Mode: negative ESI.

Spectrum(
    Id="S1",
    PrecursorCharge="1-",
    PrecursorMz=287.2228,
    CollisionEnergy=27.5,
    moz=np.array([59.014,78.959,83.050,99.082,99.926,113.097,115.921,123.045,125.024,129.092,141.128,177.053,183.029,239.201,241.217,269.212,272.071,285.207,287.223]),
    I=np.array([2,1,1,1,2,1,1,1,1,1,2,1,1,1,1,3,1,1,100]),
    label=["C2H3O2-","","C5H7O-","C6H11O-","","C7H13O-","","C7H7O2-","","C7H13O2-","C9H17O-","","","","C15H29O2-","C16H29O3-","","","C16H31O4- (precursor)"]
)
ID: Composition C16H31O4-; not identified further. Class: Fatty Acyls. Confidence 1.00.

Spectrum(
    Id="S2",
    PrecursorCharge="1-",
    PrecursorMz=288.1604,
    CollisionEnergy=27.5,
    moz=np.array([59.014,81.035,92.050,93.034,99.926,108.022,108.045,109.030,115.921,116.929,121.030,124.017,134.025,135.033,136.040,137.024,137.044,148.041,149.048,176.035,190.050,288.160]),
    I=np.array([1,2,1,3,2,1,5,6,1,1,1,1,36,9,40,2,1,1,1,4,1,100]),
    label=["","C5H5O-","","C6H5O-","","","C6H6NO-","C6H5O2-","","","","","C7H4NO2-","C7H5NO2-•","C7H6NO2-","C7H5O3-","","","","C9H6NO3-","","C17H22NO3- (precursor)"]
)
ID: C17H22NO3-; most likely C17H23NO3 as [M-H]-. No structure assigned. Confidence 0.97.

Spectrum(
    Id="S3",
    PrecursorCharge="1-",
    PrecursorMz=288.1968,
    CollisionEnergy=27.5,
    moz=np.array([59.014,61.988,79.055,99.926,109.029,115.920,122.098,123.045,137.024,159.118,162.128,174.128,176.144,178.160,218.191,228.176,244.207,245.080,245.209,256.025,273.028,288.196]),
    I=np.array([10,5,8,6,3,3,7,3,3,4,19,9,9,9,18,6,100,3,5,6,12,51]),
    label=["C2H3O2-","","C6H7-","","","","C8H12N-","","","C12H15-","C11H16N-","C12H16N-","C12H18N-","C12H20N-","C15H24N-","C16H22N-","C17H26N-","","","","","C18H26NO2- (precursor)"]
)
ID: Composition C18H26NO2-; not identified further. Confidence 1.00.

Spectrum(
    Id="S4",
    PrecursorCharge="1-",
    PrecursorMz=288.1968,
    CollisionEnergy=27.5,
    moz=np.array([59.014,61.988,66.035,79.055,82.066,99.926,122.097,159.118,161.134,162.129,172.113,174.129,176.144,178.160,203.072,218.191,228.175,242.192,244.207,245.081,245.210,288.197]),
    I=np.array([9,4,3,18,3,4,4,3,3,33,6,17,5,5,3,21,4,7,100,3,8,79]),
    label=["C2H3O2-","","","C6H7-","","","","","","C11H16N-","C12H14N-","C12H16N-","C12H18N-","C12H20N-","","C15H24N-","","C17H24N-","C17H26N-","","","C18H26NO2- (precursor)"]
)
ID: Composition C18H26NO2-; not identified further. Confidence 1.00.

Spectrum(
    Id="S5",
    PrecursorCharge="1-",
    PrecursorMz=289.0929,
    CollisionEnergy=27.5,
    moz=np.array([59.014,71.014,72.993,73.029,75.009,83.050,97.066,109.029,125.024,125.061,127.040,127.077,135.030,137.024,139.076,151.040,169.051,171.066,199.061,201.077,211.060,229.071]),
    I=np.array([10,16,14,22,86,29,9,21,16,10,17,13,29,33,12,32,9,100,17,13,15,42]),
    label=["C2H3O2-","C3H3O2-","C2HO3-","C3H5O2-","C2H3O3-","C5H7O-","C6H9O-","C6H5O2-","C6H5O3-","C7H9O2-","C6H7O3-","C7H11O2-","C4H7O5-","C7H5O3-","C8H11O2-","C8H7O3-","C8H9O4-","C8H11O4-","C9H11O5-","C9H13O5-","","C10H13O6-"]
)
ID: Composition C12H17O8-; not identified further. Confidence 0.97.

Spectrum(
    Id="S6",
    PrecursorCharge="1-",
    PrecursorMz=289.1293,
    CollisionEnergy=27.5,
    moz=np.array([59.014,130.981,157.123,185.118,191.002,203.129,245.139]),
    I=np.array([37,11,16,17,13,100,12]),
    label=["C2H3O2-","","C9H17O2-","C10H17O3-","","C10H19O4-","C12H21O5-"]
)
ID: C13H21O7-; most likely C13H22O7 as [M-H]-. No structure assigned. Confidence 0.97.

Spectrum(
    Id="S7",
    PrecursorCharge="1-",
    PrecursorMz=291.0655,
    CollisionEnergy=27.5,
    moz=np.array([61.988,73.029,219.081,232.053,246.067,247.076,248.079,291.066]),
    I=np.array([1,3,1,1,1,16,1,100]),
    label=["","","","","","C17H11O2-","","C18H11O4- (precursor)"]
)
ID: C18H11O4-; most likely C18H12O4 as [M-H]-. No structure assigned. Confidence 0.95.
Structure candidates for C18H12O4 [M-H]-, most likely first: O=C1OCc2cc(O)c(O)c3c(-c4ccccc4)ccc1c23 0.13; Cc1cc(O)c2c(c1)c(=O)oc1c3cccc(O)c3ccc12 (in silico) 0.11; 1,6,7-trihydroxy-3-methylbenzo[a]fluoren-11-one, Cc1cc(O)c2c3c(c(O)cc2c1)-c1c(O)cccc1C3=O 0.03; something else 0.73

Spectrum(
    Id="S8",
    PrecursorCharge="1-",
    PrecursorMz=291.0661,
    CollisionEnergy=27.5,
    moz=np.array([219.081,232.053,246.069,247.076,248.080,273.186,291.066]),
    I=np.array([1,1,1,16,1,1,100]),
    label=["","","","C17H11O2-","","","C18H11O4- (precursor)"]
)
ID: C18H11O4-; most likely C18H12O4 as [M-H]-. No structure assigned. Confidence 0.95.
Structure candidates for C18H12O4 [M-H]-, most likely first: O=C1OCc2cc(O)c(O)c3c(-c4ccccc4)ccc1c23 0.13; Cc1cc(O)c2c(c1)c(=O)oc1c3cccc(O)c3ccc12 (in silico) 0.11; 1,6,7-trihydroxy-3-methylbenzo[a]fluoren-11-one, Cc1cc(O)c2c3c(c(O)cc2c1)-c1c(O)cccc1C3=O 0.03; something else 0.73

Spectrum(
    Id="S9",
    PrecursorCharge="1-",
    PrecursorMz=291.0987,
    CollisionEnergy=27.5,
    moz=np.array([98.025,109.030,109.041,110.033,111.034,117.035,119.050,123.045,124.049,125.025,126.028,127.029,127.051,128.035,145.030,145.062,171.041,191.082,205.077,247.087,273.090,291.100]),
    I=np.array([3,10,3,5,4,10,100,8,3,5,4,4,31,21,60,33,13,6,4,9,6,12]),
    label=["","C6H5O2-","","","","C8H5O-","C8H7O-","C7H7O2-","","C6H5O3-","","","C5H7N2O2-","C5H6NO3-","C9H5O2-","C5H9N2O3-","C6H7N2O4-","C10H11N2O2-","","","","C14H15N2O5- (precursor)"]
)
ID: Composition C14H15N2O5-; not identified further. Confidence 0.99.

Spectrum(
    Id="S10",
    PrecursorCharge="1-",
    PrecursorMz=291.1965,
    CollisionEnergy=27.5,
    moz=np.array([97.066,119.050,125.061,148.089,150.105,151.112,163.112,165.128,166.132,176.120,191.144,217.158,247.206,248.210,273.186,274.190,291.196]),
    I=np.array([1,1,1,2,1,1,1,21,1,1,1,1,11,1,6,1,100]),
    label=["","","","","","","C11H15O-","C11H17O-","","","","","C17H27O-","","C18H25O2-","","C18H27O3- (precursor)"]
)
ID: C18H27O3-; most likely C18H28O3 as [M-H]-. No structure assigned. Class: Fatty Acyls. Confidence 0.99.
Structure candidates for C18H28O3 [M-H]-, most likely first: 8-[3-oxo-2-[(E)-pent-2-enyl]cyclopenten-1-yl]octanoic acid, CCC=CCC1=C(CCCCCCCC(=O)O)CCC1=O 0.28; 10-OPDA, CCC=CCC1C=CC(=O)C1CCCCCCCC(=O)O 0.12; CCCCC=CC1CCC(=O)C1CC=CCCCC(=O)O 0.04; something else 0.56

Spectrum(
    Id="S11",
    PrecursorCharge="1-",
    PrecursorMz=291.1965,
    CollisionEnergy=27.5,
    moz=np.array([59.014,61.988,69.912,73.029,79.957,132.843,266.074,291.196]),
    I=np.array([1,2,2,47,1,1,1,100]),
    label=["","","","C3H5O2-","","","","C18H27O3- (precursor)"]
)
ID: C18H27O3-; most likely C18H28O3 as [M-H]-. No structure assigned. Confidence 0.99.

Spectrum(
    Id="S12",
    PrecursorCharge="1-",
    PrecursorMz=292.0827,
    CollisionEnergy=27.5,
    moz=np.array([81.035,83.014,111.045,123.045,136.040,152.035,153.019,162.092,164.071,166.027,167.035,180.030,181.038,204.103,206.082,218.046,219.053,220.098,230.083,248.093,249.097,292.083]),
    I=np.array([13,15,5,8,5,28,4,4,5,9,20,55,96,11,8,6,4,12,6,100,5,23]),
    label=["C5H5O-","C4H3O2-","C6H7O2-","C7H7O2-","C7H6NO2-","C7H6NO3-","","C10H12NO-","C9H10NO2-","","C8H7O4-","C8H6NO4-","C8H7NO4-•","C12H14NO2-","C11H12NO3-","C11H8NO4-","","C12H14NO3-","C13H12NO3-","C13H14NO4-","","C14H14NO6- (precursor)"]
)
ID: C14H14NO6-; most likely C14H15NO6 as [M-H]-. No structure assigned. Confidence 0.99.

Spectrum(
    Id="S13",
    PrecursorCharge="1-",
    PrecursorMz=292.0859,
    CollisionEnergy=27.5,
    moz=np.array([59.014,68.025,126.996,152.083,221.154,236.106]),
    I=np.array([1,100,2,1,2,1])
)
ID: [M-H]- of C14H16ClN3O2: Triadimefon, CC(C)(C)C(=O)C(Oc1ccc(Cl)cc1)n1cncn1. Class: Phenol ethers. Confidence 0.97.
Structure candidates for C14H16ClN3O2 [M-H]-, most likely first: Triadimefon, CC(C)(C)C(=O)C(Oc1ccc(Cl)cc1)n1cncn1 0.97; something else 0.03

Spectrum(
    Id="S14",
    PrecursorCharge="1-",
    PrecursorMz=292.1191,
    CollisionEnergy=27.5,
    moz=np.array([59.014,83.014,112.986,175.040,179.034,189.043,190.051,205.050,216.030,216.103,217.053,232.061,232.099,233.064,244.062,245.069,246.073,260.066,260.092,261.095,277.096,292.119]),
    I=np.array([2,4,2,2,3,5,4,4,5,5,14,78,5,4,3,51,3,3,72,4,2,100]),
    label=["","C4H3O2-","","","","","C10H8NO3-","","","C13H14NO2-","","C12H10NO4-","C13H14NO3-","","","C13H11NO4-•","","","C14H14NO4-","","","C15H18NO5- (precursor)"]
)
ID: C15H18NO5-; most likely C15H19NO5 as [M-H]-. No structure assigned. Confidence 0.97.

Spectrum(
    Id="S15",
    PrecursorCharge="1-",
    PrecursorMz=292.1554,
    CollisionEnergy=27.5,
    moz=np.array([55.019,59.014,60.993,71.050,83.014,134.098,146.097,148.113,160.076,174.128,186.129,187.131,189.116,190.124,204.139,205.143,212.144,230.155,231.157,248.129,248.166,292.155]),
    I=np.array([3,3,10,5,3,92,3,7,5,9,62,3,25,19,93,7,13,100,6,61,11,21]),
    label=["","","CHO3-","C4H7O-","","C9H12N-","","C10H14N-","C10H10NO-","C12H16N-","C13H16N-","","C12H15NO-•","C12H16NO-","C13H18NO-","","C15H18N-","C15H20NO-","","C14H18NO3-","C15H22NO2-","C16H22NO4- (precursor)"]
)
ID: C16H22NO4-; most likely C16H23NO4 as [M-H]-. No structure assigned. Confidence 1.00.

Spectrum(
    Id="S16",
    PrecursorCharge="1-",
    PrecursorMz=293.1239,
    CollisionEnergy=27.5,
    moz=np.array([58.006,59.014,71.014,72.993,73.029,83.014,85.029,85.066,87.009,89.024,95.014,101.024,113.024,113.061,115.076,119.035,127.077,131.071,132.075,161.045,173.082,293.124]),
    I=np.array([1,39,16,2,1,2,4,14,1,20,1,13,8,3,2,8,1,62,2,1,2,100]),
    label=["","C2H3O2-","C3H3O2-","","","","C4H5O2-","C5H9O-","","C3H5O3-","","C4H5O3-","C5H5O3-","C6H9O2-","C6H11O2-","C4H7O4-","","C6H11O3-","","","","C12H21O8- (precursor)"]
)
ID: C12H21O8-; most likely C12H22O8 as [M-H]-. No structure assigned. Confidence 0.99.

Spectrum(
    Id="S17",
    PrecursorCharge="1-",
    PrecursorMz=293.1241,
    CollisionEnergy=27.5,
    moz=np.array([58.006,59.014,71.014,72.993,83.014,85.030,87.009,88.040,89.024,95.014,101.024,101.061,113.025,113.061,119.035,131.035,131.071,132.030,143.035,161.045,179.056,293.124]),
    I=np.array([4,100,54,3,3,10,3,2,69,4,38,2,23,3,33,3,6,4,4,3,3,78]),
    label=["","C2H3O2-","C3H3O2-","","","C4H5O2-","","","C3H5O3-","C5H3O2-","C4H5O3-","","C5H5O3-","","C4H7O4-","","C6H11O3-","","","","","C12H21O8- (precursor)"]
)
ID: C12H21O8-; most likely C12H22O8 as [M-H]-. No structure assigned. Class: Fatty Acyls. Confidence 0.99.

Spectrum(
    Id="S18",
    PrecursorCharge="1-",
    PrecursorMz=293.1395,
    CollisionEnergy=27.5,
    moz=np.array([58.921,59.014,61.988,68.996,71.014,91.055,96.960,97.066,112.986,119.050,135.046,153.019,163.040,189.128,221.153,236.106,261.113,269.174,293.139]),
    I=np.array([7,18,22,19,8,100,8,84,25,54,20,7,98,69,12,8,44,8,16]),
    label=["","C2H3O2-","","","C3H3O2-","C7H7-","","C6H9O-","","C8H7O-","C8H7O2-","C7H5O4-","C9H7O3-","C13H17O-","","","C15H17O4-","","C16H21O5- (precursor)"]
)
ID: Composition C16H21O5-; not identified further. Confidence 0.93.

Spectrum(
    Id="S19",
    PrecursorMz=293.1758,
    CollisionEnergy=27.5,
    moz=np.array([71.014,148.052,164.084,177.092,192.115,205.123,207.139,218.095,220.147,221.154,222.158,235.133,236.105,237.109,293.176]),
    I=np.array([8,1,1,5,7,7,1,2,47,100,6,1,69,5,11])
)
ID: No confident match or formula.

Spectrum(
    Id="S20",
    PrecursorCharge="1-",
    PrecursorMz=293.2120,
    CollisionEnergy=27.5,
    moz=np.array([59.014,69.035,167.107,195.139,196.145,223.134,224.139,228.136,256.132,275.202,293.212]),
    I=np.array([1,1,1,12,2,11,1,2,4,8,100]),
    label=["C2H3O2-","C4H5O-","","C12H19O2-","","C13H19O3-","","","","C18H27O2-","C18H29O3- (precursor)"]
)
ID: Composition C18H29O3-; not identified further. Class: Fatty Acyls. Confidence 1.00.

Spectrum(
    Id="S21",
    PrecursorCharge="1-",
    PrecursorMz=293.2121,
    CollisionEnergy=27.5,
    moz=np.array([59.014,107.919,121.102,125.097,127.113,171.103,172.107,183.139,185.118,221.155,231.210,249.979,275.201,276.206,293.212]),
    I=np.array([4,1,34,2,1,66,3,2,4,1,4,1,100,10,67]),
    label=["C2H3O2-","","C9H13-","","","C9H15O3-","","","C10H17O3-","","","","C18H27O2-","","C18H29O3- (precursor)"]
)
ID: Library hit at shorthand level: FA 18:3;O | C18H30O3 | [M-H]-. Compound class: fatty acid. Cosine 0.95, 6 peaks.

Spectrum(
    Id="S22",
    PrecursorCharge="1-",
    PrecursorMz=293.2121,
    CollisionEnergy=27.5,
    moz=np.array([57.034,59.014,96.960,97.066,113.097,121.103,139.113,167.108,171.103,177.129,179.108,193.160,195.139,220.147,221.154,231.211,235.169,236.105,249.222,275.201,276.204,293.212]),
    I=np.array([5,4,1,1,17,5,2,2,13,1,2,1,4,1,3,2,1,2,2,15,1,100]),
    label=["C3H5O-","C2H3O2-","","C6H9O-","C7H13O-","C9H13-","C9H15O-","C10H15O2-","C9H15O3-","C12H17O-","C11H15O2-","C13H21O-","C12H19O2-","","C14H21O2-","","","","C17H29O-","C18H27O2-","","C18H29O3- (precursor)"]
)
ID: Composition C18H29O3-; not identified further. Class: Fatty Acyls. Confidence 1.00.

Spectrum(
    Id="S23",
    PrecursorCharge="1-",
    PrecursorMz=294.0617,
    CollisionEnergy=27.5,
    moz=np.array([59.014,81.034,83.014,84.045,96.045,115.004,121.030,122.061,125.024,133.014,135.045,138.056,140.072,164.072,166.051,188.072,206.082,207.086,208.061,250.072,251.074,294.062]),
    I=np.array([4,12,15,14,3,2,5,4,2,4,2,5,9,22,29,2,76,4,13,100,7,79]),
    label=["","C5H5O-","C4H3O2-","C4H6NO-","","","C7H5O2-","","","C4H5O5-","","C7H8NO2-","","C9H10NO2-","C8H8NO3-","","C11H12NO3-","","C10H10NO4-","C12H12NO5-","","C13H12NO7- (precursor)"]
)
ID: C13H12NO7-; most likely C13H13NO7 as [M-H]-. No structure assigned. Confidence 0.92.

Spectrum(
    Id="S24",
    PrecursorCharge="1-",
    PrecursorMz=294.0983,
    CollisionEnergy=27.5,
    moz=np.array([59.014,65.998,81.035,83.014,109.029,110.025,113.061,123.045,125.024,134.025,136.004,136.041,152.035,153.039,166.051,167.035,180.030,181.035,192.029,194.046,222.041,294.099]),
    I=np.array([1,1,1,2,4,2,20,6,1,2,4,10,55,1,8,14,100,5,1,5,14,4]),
    label=["","","","","","","C6H9O2-","C7H7O2-","","","","C7H6NO2-","C7H6NO3-","","C8H8NO3-","C8H7O4-","C8H6NO4-","","","C9H8NO4-","C10H8NO5-","C14H16NO6- (precursor)"]
)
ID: C14H16NO6-; most likely C14H17NO6 as [M-H]-. No structure assigned. Confidence 0.98.

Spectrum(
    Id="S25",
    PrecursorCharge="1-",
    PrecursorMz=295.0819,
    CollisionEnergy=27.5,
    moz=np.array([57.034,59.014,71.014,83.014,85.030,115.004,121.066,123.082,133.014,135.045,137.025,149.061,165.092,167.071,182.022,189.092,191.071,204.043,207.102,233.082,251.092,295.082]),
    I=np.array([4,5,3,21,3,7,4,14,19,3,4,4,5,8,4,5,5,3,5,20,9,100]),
    label=["C3H5O-","C2H3O2-","C3H3O2-","C4H3O2-","C4H5O2-","C4H3O4-","C8H9O-","C8H11O-","C4H5O5-","C8H7O2-","C7H5O3-","C9H9O2-","C10H13O2-","C9H11O3-","C8H6O5-•","C12H13O2-","C11H11O3-","C11H8O4-•","C12H15O3-","C13H13O4-","C13H15O5-","C14H15O7- (precursor)"]
)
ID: C14H15O7-; most likely C14H16O7 as [M-H]-. No structure assigned. Confidence 0.99.

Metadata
Species named by the depositors: Pleuropterus multiflorus
MS platform: Q Exactive
Title: Reference metabolome of Pleuropterus multiflorus, several tissues, redundant spectra removed
